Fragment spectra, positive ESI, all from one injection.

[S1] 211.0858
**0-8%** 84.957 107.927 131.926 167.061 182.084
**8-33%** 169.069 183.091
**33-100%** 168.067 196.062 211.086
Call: Putatively Pyocyanin (C13H10N2O, [M+H]+): O=c1cccc2n(C)c3ccccc3nc1-2. Class: Diazanaphthalenes. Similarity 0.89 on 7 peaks. Elutes at 61 s.
Assigned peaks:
- m/z 167.061 C11H7N2+ (loss of C2H4O)
- m/z 168.067 C11H8N2+•
- m/z 183.091 C12H11N2+ (loss of CO)
- m/z 196.062 C12H8N2O+•
- m/z 211.086 C13H11N2O+ (precursor)

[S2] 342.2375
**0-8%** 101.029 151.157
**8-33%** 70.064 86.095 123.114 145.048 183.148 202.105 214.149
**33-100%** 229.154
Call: Ion C17H32N3O4+, likely [M+H]+ of C17H31N3O4; structure open. Likely class: Carboxylic acids and derivatives. Confidence 0.92. Elutes at 156 s.
Assigned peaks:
- m/z 70.064 C4H8N+
- m/z 145.048 C6H9O4+
- m/z 183.148 C10H19N2O+
- m/z 229.154 C11H21N2O3+
Ranked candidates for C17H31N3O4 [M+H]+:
- diprotin A, CCC(C)C(N)C(=O)N1CCCC1C(=O)NC(C(=O)O)C(C)CC (0.30)
- Ile-Pro-Leu, CCC(C)C(N)C(=O)N1CCCC1C(=O)NC(CC(C)C)C(=O)O (0.11)
- Leu-Pro-Ile, CCC(C)C(NC(=O)C1CCCN1C(=O)C(N)CC(C)C)C(=O)O (0.10)
- CCC(C)C(NC(=O)C1CCCN1C(=O)C(N)C(C)(C)C)C(=O)O (0.04)
- other (0.45)

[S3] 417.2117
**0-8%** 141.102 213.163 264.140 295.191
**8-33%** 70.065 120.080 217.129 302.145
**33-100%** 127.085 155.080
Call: Ion C21H29N4O5+, likely [M+H]+ of C21H28N4O5; structure open. Confidence 0.94. Elutes at 162 s.
Assigned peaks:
- m/z 70.065 C4H8N+
- m/z 120.080 C8H10N+
- m/z 127.085 C6H11N2O+
- m/z 141.102 C7H13N2O+
- m/z 213.163 C16H21+
- m/z 217.129 C8H17N4O3+
Ranked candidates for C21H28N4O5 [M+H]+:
- NCC(=O)N1CCCC1C(=O)NC(Cc1ccccc1)C(=O)N1CCCC1C(=O)O (in silico) (0.21)
- other (0.79)

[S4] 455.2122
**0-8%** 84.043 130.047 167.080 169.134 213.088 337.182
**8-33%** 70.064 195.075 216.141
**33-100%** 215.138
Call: Ion C20H31N4O8+, likely [M+H]+ of C20H30N4O8; structure open. Likely class: Polypeptides. Confidence 0.95. Elutes at 127 s.
Assigned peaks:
- m/z 70.064 C4H8N+
- m/z 84.043 C4H6NO+
- m/z 169.134 C9H17N2O+
- m/z 195.075 C9H11N2O3+
- m/z 215.138 C10H19N2O3+
Ranked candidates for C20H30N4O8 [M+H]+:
- CC(C)C(NC(=O)C1CCCN1C(=O)C(CCC(=O)O)NC(=O)C1CCC(=O)N1)C(=O)O (in silico) (0.22)
- other (0.78)

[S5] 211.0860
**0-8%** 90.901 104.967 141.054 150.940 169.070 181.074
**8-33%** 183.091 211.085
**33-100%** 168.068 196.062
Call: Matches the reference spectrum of Pyocyanin. Formula C13H10N2O, ion [M+H]+, structure n1c2c(=O)cccc-2n(C)c2ccccc12. The isomer 2-Methoxyphenazine (COc1ccc2nc3ccccc3nc2c1) fits about as well. Class: Organoheterocyclic compounds / Diazanaphthalenes. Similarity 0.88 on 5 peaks. Elutes at 59 s.
Assigned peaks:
- m/z 168.068 C11H8N2+•
- m/z 181.074 C12H9N2+ (loss of CH2O)
- m/z 183.091 C12H11N2+ (loss of CO)
- m/z 196.062 C12H8N2O+•
- m/z 211.085 C13H11N2O+ (precursor)

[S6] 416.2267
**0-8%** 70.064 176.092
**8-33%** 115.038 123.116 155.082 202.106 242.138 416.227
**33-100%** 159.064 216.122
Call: Ion C20H34NO8+, likely [M+H]+ of C20H33NO8; structure open. Confidence 0.94. Elutes at 156 s.
Assigned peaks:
- m/z 70.064 C4H8N+
- m/z 115.038 C5H7O3+
- m/z 123.116 C9H15+
- m/z 159.064 C7H11O4+
- m/z 202.106 C9H16NO4+
- m/z 216.122 C10H18NO4+
- m/z 242.138 C12H20NO4+
- m/z 416.227 C20H34NO8+ (precursor)
Ranked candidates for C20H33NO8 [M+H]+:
- COC(=O)CCC(=O)OCCN1C(C)(C)CC(OC(=O)CCC(=O)O)CC1(C)C (in silico) (0.17)
- other (0.83)

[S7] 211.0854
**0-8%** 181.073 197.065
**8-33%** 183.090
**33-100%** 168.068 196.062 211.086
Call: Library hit: Pyocyanin; C13H10N2O; [M+H]+; Cn1c2cccc(=O)c-2nc2ccccc21. Class: Organoheterocyclic compounds / Diazanaphthalenes. Elutes at 68 s.
Assigned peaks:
- m/z 168.068 C11H8N2+•
- m/z 196.062 C12H8N2O+•
- m/z 211.086 C13H11N2O+ (precursor)

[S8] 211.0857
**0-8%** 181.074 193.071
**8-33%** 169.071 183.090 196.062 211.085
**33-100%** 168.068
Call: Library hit: Pyocyanin; C13H10N2O; [M+H]+; Cn1c2cccc(=O)c-2nc2ccccc21. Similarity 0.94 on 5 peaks. Elutes at 71 s.
Assigned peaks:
- m/z 168.068 C11H8N2+•
- m/z 183.090 C12H11N2+ (loss of CO)
- m/z 196.062 C12H8N2O+•
- m/z 211.085 C13H11N2O+ (precursor)

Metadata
Source: Pseudomonas aeruginosa
Acquired on: impact
Medium: SCFM1
Time: 72 h
Strain: PAO1
Project: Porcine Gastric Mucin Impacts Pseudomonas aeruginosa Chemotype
